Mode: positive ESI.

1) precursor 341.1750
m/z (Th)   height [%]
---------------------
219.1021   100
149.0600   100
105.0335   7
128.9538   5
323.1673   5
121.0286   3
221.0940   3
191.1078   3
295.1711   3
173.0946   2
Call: The ion is C21H25O4+. Estimated probability 0.99. Eluted at 11.8 min.
Peak formulas, by exact mass: m/z 105.0335 C7H5O+; m/z 149.0600 C9H9O2+; m/z 219.1021 C13H15O3+

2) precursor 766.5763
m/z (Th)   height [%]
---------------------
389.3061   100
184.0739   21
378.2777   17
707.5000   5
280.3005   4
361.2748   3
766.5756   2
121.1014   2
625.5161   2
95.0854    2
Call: The ion is C44H81NO7P+. Class: Glycerophospholipids. Estimated probability 0.99. Eluted at 59.5 min.
Peak formulas, by exact mass: m/z 184.0739 C5H15NO4P+; m/z 378.2777 C19H41NO4P+; m/z 389.3061 C25H41O3+; m/z 707.5000 C41H72O7P+ (loss of C3H9N); m/z 766.5756 C44H81NO7P+ (precursor)

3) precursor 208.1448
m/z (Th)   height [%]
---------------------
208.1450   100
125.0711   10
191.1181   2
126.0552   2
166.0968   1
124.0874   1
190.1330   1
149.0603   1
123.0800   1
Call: C11H18N3O+; most likely C11H17N3O as [M+H]+. No structure assigned. Estimated probability 0.70. Eluted at 7.7 min.
Peak formulas, by exact mass: m/z 123.0800 C8H11O+ (loss of C3H7N3); m/z 124.0874 C6H10N3+ (loss of C5H8O); m/z 125.0711 C6H9N2O+ (loss of C5H9N); m/z 166.0968 C8H12N3O+ (loss of C3H6); m/z 191.1181 C11H15N2O+ (loss of NH3); m/z 208.1450 C11H18N3O+ (precursor)

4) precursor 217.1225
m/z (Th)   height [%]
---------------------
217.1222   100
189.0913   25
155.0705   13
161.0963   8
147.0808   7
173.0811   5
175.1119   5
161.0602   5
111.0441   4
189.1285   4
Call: The ion is C14H17O2+. Estimated probability 0.98. Eluted at 7.8 min.
Peak formulas, by exact mass: m/z 111.0441 C6H7O2+; m/z 147.0808 C10H11O+ (loss of C4H6O); m/z 161.0602 C10H9O2+ (loss of C4H8); m/z 161.0963 C11H13O+ (loss of C3H4O); m/z 175.1119 C12H15O+ (loss of C2H2O); m/z 189.0913 C12H13O2+ (loss of C2H4); m/z 189.1285 C13H17O+ (loss of CO); m/z 217.1222 C14H17O2+ (precursor)

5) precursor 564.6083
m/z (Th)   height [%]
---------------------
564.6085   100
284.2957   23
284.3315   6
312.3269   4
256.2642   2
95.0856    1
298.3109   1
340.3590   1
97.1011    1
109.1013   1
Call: C38H78NO+; most likely C38H77NO as [M+H]+. No structure assigned. Estimated probability 0.96. Eluted at 67.0 min.
Peak formulas, by exact mass: m/z 95.0856 C7H11+; m/z 256.2642 C16H34NO+; m/z 284.2957 C18H38NO+; m/z 284.3315 C19H42N+; m/z 298.3109 C19H40NO+; m/z 312.3269 C20H42NO+; m/z 564.6085 C38H78NO+ (precursor)
Structure candidates for C38H77NO [M+H]+, most likely first: 28% N-octadecylicosanamide, CCCCCCCCCCCCCCCCCCCC(=O)NCCCCCCCCCCCCCCCCCC; 8% CCCCCCCCCCCCCCCCCCCCNC(=O)CCCCCCCCCCCCCCCCC (in silico); 7% N-docosylhexadecanamide, CCCCCCCCCCCCCCCCCCCCCCNC(=O)CCCCCCCCCCCCCCC; 57% other

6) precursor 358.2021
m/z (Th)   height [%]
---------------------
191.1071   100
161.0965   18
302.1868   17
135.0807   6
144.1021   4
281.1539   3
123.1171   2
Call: The ion is C21H28NO4+. Class: Benzene and substituted derivatives. Estimated probability 1.00. Eluted at 8.7 min.
Peak formulas, by exact mass: m/z 135.0807 C9H11O+; m/z 161.0965 C11H13O+; m/z 191.1071 C12H15O2+; m/z 302.1868 C19H26O3+•

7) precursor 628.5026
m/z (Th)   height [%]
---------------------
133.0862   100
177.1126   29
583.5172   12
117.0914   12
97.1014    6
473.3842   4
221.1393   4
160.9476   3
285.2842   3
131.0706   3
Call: C32H70NO10+; most likely C32H66O10 as [M+NH4]+. No structure assigned. Class: Organooxygen compounds. Estimated probability 0.96. Eluted at 21.8 min.
Peak formulas, by exact mass: m/z 97.1014 C7H13+; m/z 117.0914 C6H13O2+; m/z 133.0862 C6H13O3+; m/z 177.1126 C8H17O4+
Structure candidates for C32H66O10 [M+NH4]+, most likely first: 50% CCCCCCCCCCCCCCOCCOCCOCCOCCOCCOCCOCCOCCOCCO; 50% other

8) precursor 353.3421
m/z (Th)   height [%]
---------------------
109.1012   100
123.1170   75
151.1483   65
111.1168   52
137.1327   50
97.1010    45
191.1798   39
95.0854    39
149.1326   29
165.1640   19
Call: C23H45O2+; most likely C23H44O2 as [M+H]+. No structure assigned. Estimated probability 0.93. Eluted at 23.5 min.
Peak formulas, by exact mass: m/z 95.0854 C7H11+; m/z 97.1010 C7H13+; m/z 109.1012 C8H13+; m/z 111.1168 C8H15+; m/z 123.1170 C9H15+; m/z 137.1327 C10H17+; m/z 149.1326 C11H17+; m/z 151.1483 C11H19+; m/z 165.1640 C12H21+; m/z 191.1798 C14H23+

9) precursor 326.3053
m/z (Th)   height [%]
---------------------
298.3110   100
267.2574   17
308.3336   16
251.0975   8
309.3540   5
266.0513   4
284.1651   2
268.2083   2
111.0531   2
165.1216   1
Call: The ion is C20H40NO2+. Class: Carboxylic acids and derivatives. Estimated probability 0.99. Eluted at 25.4 min.
Peak formulas, by exact mass: m/z 298.3110 C19H40NO+ (loss of CO)

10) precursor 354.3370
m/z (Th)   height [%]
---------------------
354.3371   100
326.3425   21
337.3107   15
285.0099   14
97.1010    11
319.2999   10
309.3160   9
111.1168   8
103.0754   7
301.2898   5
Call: The ion is C22H44NO2+. Estimated probability 0.99. Eluted at 23.3 min.
Peak formulas, by exact mass: m/z 97.1010 C7H13+; m/z 103.0754 C5H11O2+; m/z 111.1168 C8H15+; m/z 301.2898 C22H37+ (loss of 2 H2O + NH3); m/z 309.3160 C21H41O+ (loss of CH3NO); m/z 319.2999 C22H39O+ (loss of H2O + NH3); m/z 326.3425 C21H44NO+ (loss of CO); m/z 337.3107 C22H41O2+ (loss of NH3); m/z 354.3371 C22H44NO2+ (precursor)

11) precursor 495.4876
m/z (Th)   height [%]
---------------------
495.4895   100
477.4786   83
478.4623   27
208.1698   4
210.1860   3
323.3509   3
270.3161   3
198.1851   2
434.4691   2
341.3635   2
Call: C31H63N2O2+; most likely C31H62N2O2 as [M+H]+. No structure assigned. Estimated probability 0.92. Eluted at 34.9 min.
Peak formulas, by exact mass: m/z 208.1698 C13H22NO+; m/z 477.4786 C31H61N2O+ (loss of H2O); m/z 478.4623 C31H60NO2+ (loss of NH3); m/z 495.4895 C31H63N2O2+ (precursor)

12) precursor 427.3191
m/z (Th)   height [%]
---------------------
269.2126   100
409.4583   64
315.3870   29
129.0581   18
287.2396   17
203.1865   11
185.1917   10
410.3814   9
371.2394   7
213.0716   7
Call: No annotation. Eluted at 43.5 min.

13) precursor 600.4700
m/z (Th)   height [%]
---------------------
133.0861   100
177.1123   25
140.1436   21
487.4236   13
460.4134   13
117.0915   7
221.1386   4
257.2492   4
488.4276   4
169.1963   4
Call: The ion is C30H66NO10+. Class: Organooxygen compounds. Estimated probability 0.96. Eluted at 16.6 min.
Peak formulas, by exact mass: m/z 117.0915 C6H13O2+; m/z 133.0861 C6H13O3+; m/z 177.1123 C8H17O4+; m/z 221.1386 C10H21O5+

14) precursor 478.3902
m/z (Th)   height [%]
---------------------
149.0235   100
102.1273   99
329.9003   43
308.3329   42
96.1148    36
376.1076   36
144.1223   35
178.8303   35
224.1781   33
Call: The ion is C29H52NO4+. Class: Benzene and substituted derivatives. Estimated probability 0.97. Eluted at 44.3 min.
Peak formulas, by exact mass: m/z 149.0235 C8H5O3+; m/z 308.3329 C21H42N+

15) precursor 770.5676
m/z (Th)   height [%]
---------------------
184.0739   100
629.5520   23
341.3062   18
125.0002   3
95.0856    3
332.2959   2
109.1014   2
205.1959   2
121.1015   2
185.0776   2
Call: The ion is C43H81NO8P+. Class: Glycerophospholipids. Estimated probability 1.00. Eluted at 59.0 min.
Peak formulas, by exact mass: m/z 184.0739 C5H15NO4P+; m/z 341.3062 C21H41O3+; m/z 629.5520 C41H73O4+

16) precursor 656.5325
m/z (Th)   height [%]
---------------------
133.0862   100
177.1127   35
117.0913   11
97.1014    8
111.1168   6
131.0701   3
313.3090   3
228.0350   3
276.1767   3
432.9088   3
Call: C34H74NO10+; most likely C34H70O10 as [M+NH4]+. No structure assigned. Class: Organooxygen compounds. Estimated probability 0.98. Eluted at 26.6 min.
Peak formulas, by exact mass: m/z 97.1014 C7H13+; m/z 111.1168 C8H15+; m/z 117.0913 C6H13O2+
Structure candidates for C34H70O10 [M+NH4]+, most likely first: 57% CCCCCCCCCCCCCCCCOCCOCCOCCOCCOCCOCCOCCOCCOCCO; 43% other

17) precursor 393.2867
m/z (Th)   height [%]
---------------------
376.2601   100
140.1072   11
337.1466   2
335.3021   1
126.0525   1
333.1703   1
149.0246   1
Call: The ion is C21H37N4O3+. Estimated probability 0.99. Eluted at 9.1 min.
Peak formulas, by exact mass: m/z 140.1072 C8H14NO+; m/z 376.2601 C21H34N3O3+ (loss of NH3)

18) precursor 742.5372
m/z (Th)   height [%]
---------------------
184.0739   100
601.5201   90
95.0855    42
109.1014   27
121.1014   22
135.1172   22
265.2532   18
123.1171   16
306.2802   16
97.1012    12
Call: The ion is C41H77NO8P+. Class: Glycerophospholipids. Estimated probability 1.00. Eluted at 54.6 min.
Peak formulas, by exact mass: m/z 95.0855 C7H11+; m/z 97.1012 C7H13+; m/z 109.1014 C8H13+; m/z 121.1014 C9H13+; m/z 123.1171 C9H15+; m/z 135.1172 C10H15+; m/z 184.0739 C5H15NO4P+; m/z 265.2532 C18H33O+; m/z 306.2802 C20H36NO+; m/z 601.5201 C39H69O4+

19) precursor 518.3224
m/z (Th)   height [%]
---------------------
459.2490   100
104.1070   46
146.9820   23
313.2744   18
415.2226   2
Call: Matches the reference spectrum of LPC 16:0: C24H50NO7P, ion [M+Na]+. (lysophosphatidylcholine). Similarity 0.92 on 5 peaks. Eluted at 19.3 min.
Peak formulas, by exact mass: m/z 104.1070 C5H14NO+; m/z 146.9820 C2H5NaO4P+; m/z 313.2744 C19H37O3+; m/z 415.2226 C19H37NaO6P+; m/z 459.2490 C21H41NaO7P+ (loss of C3H9N)

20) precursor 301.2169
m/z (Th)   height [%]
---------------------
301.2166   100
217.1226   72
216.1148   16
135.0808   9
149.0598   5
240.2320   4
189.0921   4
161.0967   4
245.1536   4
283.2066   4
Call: The ion is C20H29O2+. Estimated probability 1.00. Eluted at 20.8 min.
Peak formulas, by exact mass: m/z 135.0808 C9H11O+; m/z 149.0598 C9H9O2+; m/z 161.0967 C11H13O+; m/z 189.0921 C12H13O2+; m/z 216.1148 C14H16O2+•; m/z 217.1226 C14H17O2+ (loss of C6H12); m/z 245.1536 C16H21O2+ (loss of C4H8); m/z 283.2066 C20H27O+ (loss of H2O); m/z 301.2166 C20H29O2+ (precursor)

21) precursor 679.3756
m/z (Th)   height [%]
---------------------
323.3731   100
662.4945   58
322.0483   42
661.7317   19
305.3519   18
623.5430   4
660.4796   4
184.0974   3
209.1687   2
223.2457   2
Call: Not annotated. Eluted at 55.3 min.

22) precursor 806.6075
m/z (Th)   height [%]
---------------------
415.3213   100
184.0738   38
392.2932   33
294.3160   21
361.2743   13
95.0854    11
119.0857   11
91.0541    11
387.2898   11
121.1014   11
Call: The ion is C47H85NO7P+. Class: Glycerophospholipids. Estimated probability 0.99. Eluted at 62.0 min.
Peak formulas, by exact mass: m/z 91.0541 C7H7+; m/z 95.0854 C7H11+; m/z 119.0857 C9H11+; m/z 121.1014 C9H13+; m/z 184.0738 C5H15NO4P+; m/z 294.3160 C20H40N+; m/z 361.2743 C23H37O3+; m/z 387.2898 C25H39O3+; m/z 392.2932 C20H43NO4P+; m/z 415.3213 C27H43O3+

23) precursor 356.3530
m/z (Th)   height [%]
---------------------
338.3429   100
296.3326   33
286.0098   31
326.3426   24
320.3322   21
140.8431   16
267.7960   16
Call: The ion is C22H46NO2+. Estimated probability 0.99. Eluted at 44.4 min.
Peak formulas, by exact mass: m/z 296.3326 C20H42N+ (loss of C2H4O2); m/z 320.3322 C22H42N+ (loss of 2 H2O); m/z 326.3426 C21H44NO+ (loss of CH2O); m/z 338.3429 C22H44NO+ (loss of H2O)
Structure candidates for C22H45NO2 [M+H]+, most likely first: 12% 6-(hexadecylamino)hexanoic acid, CCCCCCCCCCCCCCCCNCCCCCC(=O)O; 88% other

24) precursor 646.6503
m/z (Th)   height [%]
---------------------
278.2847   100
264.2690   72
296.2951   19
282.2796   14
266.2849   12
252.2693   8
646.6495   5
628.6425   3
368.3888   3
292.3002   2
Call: Level 3: Cer 43:1;O2 | C43H85NO3 | [M+H-H2O]+. Only the total of carbons and double bonds is known. Eluted at 66.2 min.
Peak formulas, by exact mass: m/z 252.2693 C17H34N+; m/z 264.2690 C18H34N+; m/z 266.2849 C18H36N+; m/z 278.2847 C19H36N+; m/z 282.2796 C18H36NO+; m/z 296.2951 C19H38NO+; m/z 646.6495 C43H84NO2+ (precursor)

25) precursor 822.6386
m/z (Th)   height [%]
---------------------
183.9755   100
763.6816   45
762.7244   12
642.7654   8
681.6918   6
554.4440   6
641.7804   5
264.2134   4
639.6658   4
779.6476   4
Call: Unknown. Eluted at 63.7 min.

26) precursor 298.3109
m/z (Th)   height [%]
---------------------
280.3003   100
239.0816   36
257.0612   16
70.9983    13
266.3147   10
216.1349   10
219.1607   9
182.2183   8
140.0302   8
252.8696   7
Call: The ion is C19H40NO+. Estimated probability 0.97. Eluted at 41.9 min.
Peak formulas, by exact mass: m/z 280.3003 C19H38N+ (loss of H2O)

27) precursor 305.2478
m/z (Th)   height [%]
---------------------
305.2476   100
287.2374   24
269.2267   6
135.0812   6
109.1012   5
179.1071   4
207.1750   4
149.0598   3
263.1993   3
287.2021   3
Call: C20H33O2+; most likely C20H32O2 as [M+H]+. No structure assigned. Class: Prenol lipids. Estimated probability 0.94. Eluted at 17.2 min.
Peak formulas, by exact mass: m/z 109.1012 C8H13+; m/z 135.0812 C9H11O+; m/z 149.0598 C9H9O2+; m/z 179.1071 C11H15O2+; m/z 207.1750 C14H23O+ (loss of C6H10O); m/z 269.2267 C20H29+ (loss of 2 H2O); m/z 287.2374 C20H31O+ (loss of H2O); m/z 305.2476 C20H33O2+ (precursor)

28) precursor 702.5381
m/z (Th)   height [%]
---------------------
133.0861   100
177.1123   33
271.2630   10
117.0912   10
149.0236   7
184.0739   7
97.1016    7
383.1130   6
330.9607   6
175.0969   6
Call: C35H76NO12+; most likely C35H72O12 as [M+NH4]+. No structure assigned. Class: Organooxygen compounds. Estimated probability 0.93. Eluted at 19.6 min.
Peak formulas, by exact mass: m/z 97.1016 C7H13+; m/z 117.0912 C6H13O2+; m/z 133.0861 C6H13O3+; m/z 149.0236 C8H5O3+; m/z 175.0969 C8H15O4+; m/z 177.1123 C8H17O4+; m/z 271.2630 C17H35O2+
Structure candidates for C35H72O12 [M+NH4]+, most likely first: 20% CCCCCCCCCCCCCOCCOCCOCCOCCOCCOCCOCCOCCOCCOCCOCCO; 11% CC(C)CCCCCCCCCCOCCOCCOCCOCCOCCOCCOCCOCCOCCOCCOCCO; 69% other

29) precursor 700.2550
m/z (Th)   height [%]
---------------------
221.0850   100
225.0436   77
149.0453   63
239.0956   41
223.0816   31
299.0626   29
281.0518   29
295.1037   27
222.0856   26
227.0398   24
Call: Not annotated. Eluted at 63.7 min.

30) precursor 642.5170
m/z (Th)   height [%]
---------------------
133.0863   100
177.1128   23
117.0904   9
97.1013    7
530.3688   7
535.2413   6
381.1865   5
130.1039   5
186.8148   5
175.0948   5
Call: C33H72NO10+; most likely C33H68O10 as [M+NH4]+. No structure assigned. Class: Organooxygen compounds. Estimated probability 0.96. Eluted at 24.4 min.
Peak formulas, by exact mass: m/z 97.1013 C7H13+; m/z 117.0904 C6H13O2+; m/z 133.0863 C6H13O3+; m/z 177.1128 C8H17O4+
Structure candidates for C33H68O10 [M+NH4]+, most likely first: 30% CCCCCCCCCCCCCCCOCCOCCOCCOCCOCCOCCOCCOCCOCCO; 3% CCCCCCCCC(C)CCCCCOCCOCCOCCOCCOCCOCCOCCOCCOCCO (in silico); 67% other

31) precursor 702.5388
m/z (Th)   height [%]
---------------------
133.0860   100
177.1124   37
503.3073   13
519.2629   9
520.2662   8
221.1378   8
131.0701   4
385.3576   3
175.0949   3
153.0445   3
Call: C35H76NO12+; most likely C35H72O12 as [M+NH4]+. No structure assigned. Class: Organooxygen compounds. Estimated probability 0.93. Eluted at 18.4 min.
Peak formulas, by exact mass: m/z 131.0701 C6H11O3+; m/z 133.0860 C6H13O3+; m/z 177.1124 C8H17O4+; m/z 221.1378 C10H21O5+; m/z 503.3073 C22H47O12+
Structure candidates for C35H72O12 [M+NH4]+, most likely first: 13% CCCCCCCCCCCCCOCCOCCOCCOCCOCCOCCOCCOCCOCCOCCOCCO; 11% CC(C)CCCCCCCCCCOCCOCCOCCOCCOCCOCCOCCOCCOCCOCCOCCO; 76% other

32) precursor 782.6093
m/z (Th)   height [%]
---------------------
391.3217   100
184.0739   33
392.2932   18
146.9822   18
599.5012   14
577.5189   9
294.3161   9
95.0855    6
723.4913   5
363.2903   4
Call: The ion is C45H85NO7P+. Class: Glycerophospholipids. Estimated probability 0.97. Eluted at 63.0 min.
Peak formulas, by exact mass: m/z 95.0855 C7H11+; m/z 184.0739 C5H15NO4P+; m/z 294.3161 C20H40N+; m/z 391.3217 C25H43O3+; m/z 392.2932 C20H43NO4P+; m/z 577.5189 C37H69O4+

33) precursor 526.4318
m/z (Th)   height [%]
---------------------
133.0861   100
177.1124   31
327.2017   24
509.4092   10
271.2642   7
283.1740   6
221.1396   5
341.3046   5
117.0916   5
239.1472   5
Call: C27H60NO8+; most likely C27H56O8 as [M+NH4]+. No structure assigned. Class: Organooxygen compounds. Estimated probability 0.95. Eluted at 20.6 min.
Peak formulas, by exact mass: m/z 117.0916 C6H13O2+; m/z 271.2642 C17H35O2+; m/z 327.2017 C14H31O8+
Structure candidates for C27H56O8 [M+NH4]+, most likely first: 17% CCCCCCCCCCCCCOCCOCCOCCOCCOCCOCCOCCO; 9% CCCCCCCCCCCC(C)OCCOCCOCCOCCOCCOCCOCCO (in silico); 74% other

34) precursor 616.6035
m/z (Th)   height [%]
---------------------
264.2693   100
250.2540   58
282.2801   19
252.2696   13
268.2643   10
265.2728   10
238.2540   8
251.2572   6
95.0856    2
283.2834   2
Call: Level 3: Cer 41:2;O2 | C41H79NO3 | [M+H-H2O]+. Eluted at 62.8 min.
Peak formulas, by exact mass: m/z 238.2540 C16H32N+; m/z 250.2540 C17H32N+; m/z 252.2696 C17H34N+; m/z 264.2693 C18H34N+; m/z 268.2643 C17H34NO+; m/z 282.2801 C18H36NO+

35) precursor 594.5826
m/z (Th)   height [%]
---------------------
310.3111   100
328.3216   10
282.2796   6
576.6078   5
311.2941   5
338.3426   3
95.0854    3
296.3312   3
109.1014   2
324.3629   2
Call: C38H76NO3+; most likely C38H75NO3 as [M+H]+. No structure assigned. Class: Fatty Acyls. Estimated probability 0.96. Eluted at 64.0 min.
Peak formulas, by exact mass: m/z 282.2796 C18H36NO+; m/z 310.3111 C20H40NO+; m/z 311.2941 C20H39O2+; m/z 328.3216 C20H42NO2+
Structure candidates for C38H75NO3 [M+H]+, most likely first: 18% 2-(octadecanoylamino)ethyl octadecanoate, CCCCCCCCCCCCCCCCCC(=O)NCCOC(=O)CCCCCCCCCCCCCCCCC; 3% N-(2-hydroxyethyl)-N-octadecanoyloctadecanamide, CCCCCCCCCCCCCCCCCC(=O)N(CCO)C(=O)CCCCCCCCCCCCCCCCC; 79% other

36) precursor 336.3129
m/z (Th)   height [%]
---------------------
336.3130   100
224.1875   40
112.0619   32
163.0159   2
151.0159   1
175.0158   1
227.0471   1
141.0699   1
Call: C19H38N5+; most likely C19H37N5 as [M+H]+. No structure assigned. Class: Triazines. Estimated probability 0.98. Eluted at 23.0 min.
Peak formulas, by exact mass: m/z 224.1875 C11H22N5+; m/z 336.3130 C19H38N5+ (precursor)
Structure candidates for C19H37N5 [M+H]+, most likely first: 49% CC(C)(C)CC(C)(C)Nc1ncnc(NC(C)(C)CC(C)(C)C)n1; 6% 2-N,4-N-bis(2-ethylhexyl)-1,3,5-triazine-2,4-diamine, CCCCC(CC)CNc1ncnc(NCC(CC)CCCC)n1; 5% CCC(C)(C)C(C)(C)Nc1ncnc(NC(C)(C)C(C)(C)CC)n1; 40% other

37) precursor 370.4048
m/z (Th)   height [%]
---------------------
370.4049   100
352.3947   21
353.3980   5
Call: The ion is C24H52NO+. Estimated probability 1.00. Eluted at 64.3 min.
Peak formulas, by exact mass: m/z 352.3947 C24H50N+ (loss of H2O); m/z 370.4049 C24H52NO+ (precursor)

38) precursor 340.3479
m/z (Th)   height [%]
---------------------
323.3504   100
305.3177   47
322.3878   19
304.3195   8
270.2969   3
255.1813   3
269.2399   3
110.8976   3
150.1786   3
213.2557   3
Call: No annotation. Eluted at 37.8 min.

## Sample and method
Sample origin: Homo sapiens
Acquired on: LTQ Orbitrap Velos
Study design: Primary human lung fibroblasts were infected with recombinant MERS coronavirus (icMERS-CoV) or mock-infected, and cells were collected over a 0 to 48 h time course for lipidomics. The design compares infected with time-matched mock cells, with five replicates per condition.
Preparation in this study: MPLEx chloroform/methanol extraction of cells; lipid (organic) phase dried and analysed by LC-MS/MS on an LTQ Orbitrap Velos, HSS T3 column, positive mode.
Sample: time: 24 h; material: primary lung fibroblasts; treatment: mock infection (no virus); method: lipidomics LC-MS/MS, positive mode, HSS T3, LTQ Orbitrap Velos
Dataset: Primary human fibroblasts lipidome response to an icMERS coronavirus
